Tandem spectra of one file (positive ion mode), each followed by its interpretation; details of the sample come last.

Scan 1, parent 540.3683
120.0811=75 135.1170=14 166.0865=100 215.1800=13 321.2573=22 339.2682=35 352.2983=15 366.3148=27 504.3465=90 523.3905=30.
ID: Phenylalanine conjugated chenodeoxycholic acid, CC(CCC(=O)NC(Cc1ccccc1)C(=O)O)C1CCC2C3C(O)CC4CC(O)CCC4(C)C3CCC12C or a close isomer (C33H49NO5, [M+H]+). Class: Steroids and steroid derivatives. Observed at 6.0 min.
Ranked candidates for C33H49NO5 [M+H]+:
- Phe-DCA, CC(CCC(=O)NC(Cc1ccccc1)C(=O)O)C1CCC2C3CCC4CC(O)CCC4(C)C3CC(O)C12C, p=0.30
- Phenylalanine conjugated chenodeoxycholic acid, CC(CCC(=O)NC(Cc1ccccc1)C(=O)O)C1CCC2C3C(O)CC4CC(O)CCC4(C)C3CCC12C, p=0.05
- not listed, p=0.65
Fragment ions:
- 120.0811 C8H10N+
- 135.1170 C10H15+
- 166.0865 C9H12NO2+
- 215.1800 C16H23+
- 321.2573 C24H33+
- 339.2682 C24H35O+
- 504.3465 C33H46NO3+

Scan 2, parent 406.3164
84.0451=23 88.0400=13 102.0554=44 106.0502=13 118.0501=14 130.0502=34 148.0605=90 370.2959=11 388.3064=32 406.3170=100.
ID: Likely formula C21H43NO6 ([M+H]+, ion C21H44NO6+). Observed at 5.6 min.
Fragment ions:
- 84.0451 C4H6NO+
- 88.0400 C3H6NO2+
- 102.0554 C4H8NO2+
- 106.0502 C3H8NO3+
- 118.0501 C4H8NO3+
- 130.0502 C5H8NO3+
- 148.0605 C5H10NO4+
- 370.2959 C21H40NO4+
- 388.3064 C21H42NO5+
- 406.3170 precursor

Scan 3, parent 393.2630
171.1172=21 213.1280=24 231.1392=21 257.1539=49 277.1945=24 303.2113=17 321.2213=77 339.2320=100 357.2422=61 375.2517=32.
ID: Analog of 3a-7,12-diketo-cholanic-acid (CC(CCC(=O)O)C1CCC2C3C(=O)CC4CC(O)CCC4(C)C3CC(=O)C12C); mass difference -12.0000, -C. (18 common, 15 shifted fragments) That gives C23H36O5 ([M+H]+). The formula is firmer than the structure. Observed at 4.6 min.
Fragment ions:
- 171.1172 C13H15+
- 213.1280 C15H17O+
- 231.1392 C15H19O2+
- 321.2213 C23H29O+
- 339.2320 C23H31O2+
- 357.2422 C23H33O3+

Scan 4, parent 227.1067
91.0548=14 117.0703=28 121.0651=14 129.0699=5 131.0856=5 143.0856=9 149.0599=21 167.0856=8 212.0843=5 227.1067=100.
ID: The ion is C15H15O2+. Observed at 5.6 min.
Fragment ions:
- 91.0548 C7H7+
- 117.0703 C9H9+
- 121.0651 C8H9O+
- 129.0699 C10H9+
- 131.0856 C10H11+
- 143.0856 C11H11+
- 149.0599 C9H9O2+
- 167.0856 C13H11+
- 212.0843 C14H12O2+•
- 227.1067 precursor

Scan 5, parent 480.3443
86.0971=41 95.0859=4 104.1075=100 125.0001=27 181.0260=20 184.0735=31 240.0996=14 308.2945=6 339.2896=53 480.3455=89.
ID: Likely formula C24H50NO6P ([M+H]+, ion C24H51NO6P+). Class: Glycerophospholipids. Observed at 6.1 min.
Fragment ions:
- 86.0971 C5H12N+
- 104.1075 C5H14NO+
- 125.0001 C2H6O4P+
- 181.0260 C5H10O5P+
- 184.0735 C5H15NO4P+
- 240.0996 C8H19NO5P+
- 308.2945 C20H38NO+
- 339.2896 C21H39O3+
- 480.3455 precursor

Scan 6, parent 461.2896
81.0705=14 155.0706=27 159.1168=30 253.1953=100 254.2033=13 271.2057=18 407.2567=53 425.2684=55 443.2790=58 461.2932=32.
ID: The ion is C27H41O6+. Class: Steroids and steroid derivatives. Observed at 4.7 min.
Fragment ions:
- 81.0705 C6H9+
- 155.0706 C8H11O3+
- 159.1168 C12H15+
- 253.1953 C19H25+
- 254.2033 C19H26+•
- 271.2057 C19H27O+
- 425.2684 C27H37O4+
- 443.2790 C27H39O5+
- 461.2932 precursor

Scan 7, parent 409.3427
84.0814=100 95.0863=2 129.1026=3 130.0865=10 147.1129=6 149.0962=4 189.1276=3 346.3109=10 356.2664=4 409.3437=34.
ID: Likely formula C24H44N2O3 ([M+H]+, ion C24H45N2O3+). Class: Carboxylic acids and derivatives. Observed at 5.6 min.
Fragment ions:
- 84.0814 C5H10N+
- 130.0865 C6H12NO2+
- 147.1129 C6H15N2O2+
- 346.3109 C23H40NO+
- 409.3437 precursor

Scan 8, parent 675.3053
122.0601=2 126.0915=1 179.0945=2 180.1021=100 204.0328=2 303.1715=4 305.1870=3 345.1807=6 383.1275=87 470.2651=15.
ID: Not annotated. Observed at 4.9 min.

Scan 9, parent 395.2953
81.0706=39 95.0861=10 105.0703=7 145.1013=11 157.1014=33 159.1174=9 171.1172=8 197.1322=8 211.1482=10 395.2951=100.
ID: The ion is C27H39O2+. Class: Steroids and steroid derivatives. Observed at 6.0 min.
Fragment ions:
- 81.0706 C6H9+
- 95.0861 C7H11+
- 105.0703 C8H9+
- 145.1013 C11H13+
- 157.1014 C12H13+
- 159.1174 C12H15+
- 171.1172 C13H15+
- 197.1322 C15H17+
- 211.1482 C16H19+
- 395.2951 precursor

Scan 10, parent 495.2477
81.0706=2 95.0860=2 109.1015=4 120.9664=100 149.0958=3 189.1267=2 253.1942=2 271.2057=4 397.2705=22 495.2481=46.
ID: Unassigned. Observed at 5.3 min.

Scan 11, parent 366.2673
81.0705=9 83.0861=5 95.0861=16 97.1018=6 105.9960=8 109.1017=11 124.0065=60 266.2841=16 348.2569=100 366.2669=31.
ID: Likely formula C18H39NO4S ([M+H]+, ion C18H40NO4S+). Class: Organic sulfonic acids and derivatives. Observed at 5.9 min.
Ranked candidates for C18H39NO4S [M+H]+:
- 2-amino-3-hydroxy-octadecane-1-sulfonate, CCCCCCCCCCCCCCCC(O)C(N)CS(=O)(=O)O, p=0.49
- not listed, p=0.51
Fragment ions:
- 81.0705 C6H9+
- 83.0861 C6H11+
- 95.0861 C7H11+
- 97.1018 C7H13+
- 105.9960 C2H4NO2S+
- 109.1017 C8H13+
- 124.0065 C2H6NO3S+
- 266.2841 C18H36N+
- 348.2569 C18H38NO3S+
- 366.2669 precursor

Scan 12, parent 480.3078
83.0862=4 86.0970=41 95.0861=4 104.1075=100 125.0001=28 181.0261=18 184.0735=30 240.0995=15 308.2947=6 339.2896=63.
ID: The ion is C23H47NO7P+. Class: Glycerophospholipids. Observed at 6.1 min.
Fragment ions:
- 86.0970 C5H12N+
- 95.0861 C7H11+
- 104.1075 C5H14NO+
- 125.0001 C2H6O4P+
- 181.0261 C5H10O5P+
- 184.0735 C5H15NO4P+
- 240.0995 C8H19NO5P+
- 308.2947 C20H38NO+
- 339.2896 C21H39O3+

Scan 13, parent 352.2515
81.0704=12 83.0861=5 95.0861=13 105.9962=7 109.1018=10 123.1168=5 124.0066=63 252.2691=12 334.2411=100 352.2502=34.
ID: Likely formula C17H37NO4S ([M+H]+, ion C17H38NO4S+). Class: Organic sulfonic acids and derivatives. Observed at 5.6 min.
Ranked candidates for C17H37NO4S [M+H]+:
- Capnine, CC(C)CCCCCCCCCCCC(O)C(N)CS(=O)(=O)O, p=0.30
- CCCCCCCCCCCCCCC(O)C(N)CS(=O)(=O)O (in silico), p=0.08
- not listed, p=0.62
Fragment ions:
- 81.0704 C6H9+
- 83.0861 C6H11+
- 95.0861 C7H11+
- 105.9962 C2H4NO2S+
- 109.1018 C8H13+
- 123.1168 C9H15+
- 124.0066 C2H6NO3S+
- 252.2691 C17H34N+
- 334.2411 C17H36NO3S+
- 352.2502 precursor

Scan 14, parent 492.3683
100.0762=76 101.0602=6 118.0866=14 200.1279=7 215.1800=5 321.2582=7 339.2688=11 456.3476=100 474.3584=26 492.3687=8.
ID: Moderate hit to Val-DCA, CC(C)C(NC(=O)CCC(C)C1CCC2C3CCC4CC(O)CCC4(C)C3CC(O)C12C)C(=O)O; C29H49NO5 as [M+H]+. The formula is firmer than the structure. The spectrum does not separate it from Val-UDCA (CC(C)C(NC(=O)CCC(C)C1CCC2C3C(O)CC4CC(O)CCC4(C)C3CCC12C)C(=O)O). Observed at 5.4 min.
Fragment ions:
- 118.0866 C5H12NO2+
- 200.1279 C10H18NO3+
- 215.1800 C16H23+
- 456.3476 C29H46NO3+
- 474.3584 C29H48NO4+
- 492.3687 precursor

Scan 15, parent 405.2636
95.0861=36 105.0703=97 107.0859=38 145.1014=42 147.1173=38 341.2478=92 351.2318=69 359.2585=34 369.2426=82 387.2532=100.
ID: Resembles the [M+H-H2O]+ spectrum of cholic acid (CC(CCC(=O)O)C1CCC2C3C(O)CC4CC(O)CCC4(C)C3CC(O)C12C, m/z 391.2843); the precursor differs by +O -H2. (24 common, 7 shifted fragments) Ion formula C24H37O5+. The formula is firmer than the structure. Observed at 5.0 min.
Fragment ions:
- 95.0861 C7H11+
- 105.0703 C8H9+
- 107.0859 C8H11+
- 145.1014 C11H13+
- 147.1173 C11H15+
- 351.2318 C24H31O2+
- 369.2426 C24H33O3+
- 387.2532 C24H35O4+

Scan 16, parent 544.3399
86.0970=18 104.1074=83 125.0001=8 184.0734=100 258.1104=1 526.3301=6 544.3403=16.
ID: Lipid: LPC 20:4 (C28H50NO7P, [M+H]+). Observed at 5.9 min.
Fragment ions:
- 86.0970 C5H12N+
- 104.1074 C5H14NO+
- 125.0001 C2H6O4P+
- 184.0734 C5H15NO4P+
- 526.3301 C28H49NO6P+
- 544.3403 precursor

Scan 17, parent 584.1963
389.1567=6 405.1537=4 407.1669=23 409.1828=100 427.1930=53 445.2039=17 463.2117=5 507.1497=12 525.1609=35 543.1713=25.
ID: Unknown. Observed at 5.2 min.

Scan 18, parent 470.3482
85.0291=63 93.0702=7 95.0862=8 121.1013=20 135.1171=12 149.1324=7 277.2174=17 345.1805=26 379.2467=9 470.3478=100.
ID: acylcarnitine; CAR 19:2;O2; C26H47NO6; [M+H]+. Observed at 5.3 min.
Fragment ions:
- 85.0291 C4H5O2+
- 93.0702 C7H9+
- 95.0862 C7H11+
- 121.1013 C9H13+
- 135.1171 C10H15+
- 149.1324 C11H17+
- 277.2174 C18H29O2+
- 470.3478 precursor

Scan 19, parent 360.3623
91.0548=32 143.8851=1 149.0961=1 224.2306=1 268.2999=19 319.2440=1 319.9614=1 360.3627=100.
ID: The ion is C25H46N+. Class: Benzene and substituted derivatives. Observed at 6.2 min.
Fragment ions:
- 91.0548 C7H7+
- 268.2999 C18H38N+
- 360.3627 precursor

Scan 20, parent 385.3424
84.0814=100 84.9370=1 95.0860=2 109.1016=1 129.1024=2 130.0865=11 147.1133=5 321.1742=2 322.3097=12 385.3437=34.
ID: Likely formula C22H44N2O3 ([M+H]+, ion C22H45N2O3+). Class: Carboxylic acids and derivatives. Observed at 5.7 min.
Ranked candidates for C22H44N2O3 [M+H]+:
- 2-amino-6-(hexadecanoylamino)hexanoic acid, CCCCCCCCCCCCCCCC(=O)NCCCCC(N)C(=O)O, p=0.18
- Lys-C16:0, CCCCCCCCCCCCCCCC(=O)NC(CCCCN)C(=O)O, p=0.12
- not listed, p=0.70
Fragment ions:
- 84.0814 C5H10N+
- 130.0865 C6H12NO2+
- 147.1133 C6H15N2O2+
- 385.3437 precursor

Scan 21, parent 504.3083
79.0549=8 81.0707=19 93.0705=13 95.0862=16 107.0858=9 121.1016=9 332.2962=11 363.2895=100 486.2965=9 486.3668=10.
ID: Lipid: LPE 20:3 (C25H46NO7P, [M+H]+). Observed at 6.0 min.
Fragment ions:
- 79.0549 C6H7+
- 81.0707 C6H9+
- 93.0705 C7H9+
- 95.0862 C7H11+
- 107.0858 C8H11+
- 121.1016 C9H13+
- 332.2962 C22H38NO+
- 363.2895 C23H39O3+

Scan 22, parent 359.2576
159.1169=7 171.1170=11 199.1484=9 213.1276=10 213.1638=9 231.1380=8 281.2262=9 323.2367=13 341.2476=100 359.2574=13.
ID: [M+H-2H2O]+ of C23H38O5; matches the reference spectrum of CC(CC(=O)O)C1CCC2C3C(O)CC4CC(O)CCC4(C)C3CC(O)C12C. Observed at 4.9 min.
Fragment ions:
- 159.1169 C12H15+
- 171.1170 C13H15+
- 199.1484 C15H19+
- 213.1276 C15H17O+
- 213.1638 C16H21+
- 231.1380 C15H19O2+
- 281.2262 C21H29+
- 323.2367 C23H31O+
- 341.2476 C23H33O2+
- 359.2574 precursor

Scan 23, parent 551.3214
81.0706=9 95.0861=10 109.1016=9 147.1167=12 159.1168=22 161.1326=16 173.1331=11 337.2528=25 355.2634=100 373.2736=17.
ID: Likely formula C30H46O9 ([M+H]+, ion C30H47O9+). Class: Steroids and steroid derivatives. Observed at 4.6 min.
Fragment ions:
- 81.0706 C6H9+
- 95.0861 C7H11+
- 109.1016 C8H13+
- 147.1167 C11H15+
- 159.1168 C12H15+
- 161.1326 C12H17+
- 173.1331 C13H17+
- 337.2528 C24H33O+
- 355.2634 C24H35O2+
- 373.2736 C24H37O3+

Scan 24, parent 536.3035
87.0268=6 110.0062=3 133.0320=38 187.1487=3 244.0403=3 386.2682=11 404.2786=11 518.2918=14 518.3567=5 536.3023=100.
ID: No confident match or formula. Observed at 4.9 min.

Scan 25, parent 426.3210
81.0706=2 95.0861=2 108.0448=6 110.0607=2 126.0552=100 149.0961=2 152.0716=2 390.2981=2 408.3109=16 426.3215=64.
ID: The ion is C24H44NO5+. Observed at 5.3 min.
Fragment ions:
- 108.0448 C6H6NO+
- 126.0552 C6H8NO2+
- 408.3109 C24H42NO4+
- 426.3215 precursor

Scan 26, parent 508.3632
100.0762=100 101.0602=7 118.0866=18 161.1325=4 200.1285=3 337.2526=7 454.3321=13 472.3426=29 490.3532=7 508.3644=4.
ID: Likely formula C29H49NO6 ([M+H]+, ion C29H50NO6+). Class: Steroids and steroid derivatives. Observed at 4.6 min.
Fragment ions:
- 100.0762 C5H10NO+
- 101.0602 C5H9O2+
- 118.0866 C5H12NO2+
- 454.3321 C29H44NO3+
- 472.3426 C29H46NO4+
- 490.3532 C29H48NO5+
- 508.3644 precursor

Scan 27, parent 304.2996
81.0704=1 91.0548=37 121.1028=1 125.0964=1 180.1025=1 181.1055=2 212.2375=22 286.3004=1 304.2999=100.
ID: Benzododecinium, CCCCCCCCCCCC[N+](C)(C)Cc1ccccc1 or a close isomer (C21H38N, [M]+). Class: Benzene and substituted derivatives. Observed at 5.5 min.
Ranked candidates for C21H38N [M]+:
- Benzododecinium, CCCCCCCCCCCC[N+](C)(C)Cc1ccccc1, p=0.97
- not listed, p=0.03
Fragment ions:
- 91.0548 C7H7+
- 212.2375 C14H30N+
- 304.2999 precursor

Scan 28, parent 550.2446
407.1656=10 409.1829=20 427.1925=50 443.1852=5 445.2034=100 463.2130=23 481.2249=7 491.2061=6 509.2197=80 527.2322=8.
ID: Unknown. Observed at 4.9 min.

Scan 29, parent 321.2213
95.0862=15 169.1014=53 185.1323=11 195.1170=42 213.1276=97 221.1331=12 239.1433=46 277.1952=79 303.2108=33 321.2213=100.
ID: Ion formula probably C23H29O+. Observed at 4.6 min.
Fragment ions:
- 95.0862 C7H11+
- 169.1014 C13H13+
- 185.1323 C14H17+
- 195.1170 C15H15+
- 213.1276 C15H17O+
- 221.1331 C17H17+
- 239.1433 C17H19O+
- 277.1952 C21H25+
- 303.2108 C23H27+
- 321.2213 precursor

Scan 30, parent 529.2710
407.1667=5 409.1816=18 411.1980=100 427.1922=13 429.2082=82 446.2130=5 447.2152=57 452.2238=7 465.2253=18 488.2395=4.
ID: Not annotated. Observed at 5.8 min.

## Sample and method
Sample origin: Mus musculus
Instrument: Q Exactive
Preparation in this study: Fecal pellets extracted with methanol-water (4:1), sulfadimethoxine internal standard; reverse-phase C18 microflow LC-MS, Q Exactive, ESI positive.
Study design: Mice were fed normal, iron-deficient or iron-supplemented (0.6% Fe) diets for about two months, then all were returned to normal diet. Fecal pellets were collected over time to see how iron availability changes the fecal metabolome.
Treatment: normal diet (control)
Diet phase: returned to normal diet
Extract: methanol-water (4:1)
Time: day 96
Health: healthy
Method: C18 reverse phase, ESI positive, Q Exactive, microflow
Material: feces
Dataset: 09182020 Mouse diet study microflow
Keywords: feeding study, iron overload, iron deficiency, metals, iron
Repository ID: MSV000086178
